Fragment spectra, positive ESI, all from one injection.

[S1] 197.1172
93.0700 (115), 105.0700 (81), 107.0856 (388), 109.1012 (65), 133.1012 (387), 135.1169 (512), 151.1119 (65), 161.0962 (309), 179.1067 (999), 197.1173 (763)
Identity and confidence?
[M+H]+, C11H16O3, C1(O)CC(C)(C)C2=CC(=O)OC2(C)C1, Loliolide [level 2]. Belongs to Organoheterocyclic compounds / Benzofurans. It comes off at 4.6 min.
Assigned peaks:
  197.1173 precursor
  179.1067 C11H15O2+ loss of H2O
  161.0962 C11H13O+ loss of 2 H2O
  151.1119 C10H15O+ loss of CH2O2
  135.1169 C10H15+ loss of CH2O3
  133.1012 C10H13+ loss of CH2O2 + H2O
  109.1012 C8H13+ loss of C3H4O3
  107.0856 C8H11+ loss of C3H6O3
  105.0700 C8H9+ loss of C3H8O3
  93.0700 C7H9+

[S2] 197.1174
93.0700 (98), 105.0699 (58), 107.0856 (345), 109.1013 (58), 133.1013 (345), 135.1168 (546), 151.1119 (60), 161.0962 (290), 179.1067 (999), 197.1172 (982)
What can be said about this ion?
Level 2: Loliolide | C11H16O3 | [M+H]+ | CC1(C)CC(O)CC2(C)OC(=O)C=C12. It comes off at 4.9 min.
Assigned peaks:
  197.1172 precursor
  179.1067 C11H15O2+ loss of H2O
  161.0962 C11H13O+ loss of 2 H2O
  151.1119 C10H15O+ loss of CH2O2
  135.1168 C10H15+ loss of CH2O3
  133.1013 C10H13+ loss of CH2O2 + H2O
  109.1013 C8H13+ loss of C3H4O3
  107.0856 C8H11+ loss of C3H6O3
  105.0699 C8H9+ loss of C3H8O3
  93.0700 C7H9+

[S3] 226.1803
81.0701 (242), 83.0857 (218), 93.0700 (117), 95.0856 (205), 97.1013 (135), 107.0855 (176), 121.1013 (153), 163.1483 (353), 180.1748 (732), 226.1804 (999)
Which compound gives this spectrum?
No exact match. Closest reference: Brassylic acid, O=C(O)CCCCCCCCCCCC(=O)O ([M+H-H2O]+ 227.1642), shifted by -0.9840 (+HN -O). Ion formula C13H24NO2+. Likely change: O replaced by NH (such as acid to amide). The link is tentative. It comes off at 7.4 min.
Assigned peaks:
  226.1804 precursor
  180.1748 C12H22N+ loss of CH2O2
  163.1483 C12H19+ loss of CH5NO2
  121.1013 C9H13+
  107.0855 C8H11+
  97.1013 C7H13+
  95.0856 C7H11+
  93.0700 C7H9+
  83.0857 C6H11+
  81.0701 C6H9+

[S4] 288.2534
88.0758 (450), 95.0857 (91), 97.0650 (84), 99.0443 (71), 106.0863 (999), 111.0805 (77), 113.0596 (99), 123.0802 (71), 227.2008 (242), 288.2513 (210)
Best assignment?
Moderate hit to Lauryl diethanolamide, CCCCCCCCCCCC(=O)N(CCO)CCO; C16H33NO3 as [M+H]+. The formula is firmer than the structure. Branching and double-bond position are not determined by this spectrum. Belongs to Lipids and lipid-like molecules > Fatty Acyls. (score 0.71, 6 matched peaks). It comes off at 9.7 min.
Assigned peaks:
  288.2513 precursor
  227.2008 C14H27O2+ loss of C2H7NO
  106.0863 C4H12NO2+
  95.0857 C7H11+
  88.0758 C4H10NO+

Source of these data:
Source given for the study: environmental samples
Instrument: Q Exactive
Setting: dark incubation experiment
Material: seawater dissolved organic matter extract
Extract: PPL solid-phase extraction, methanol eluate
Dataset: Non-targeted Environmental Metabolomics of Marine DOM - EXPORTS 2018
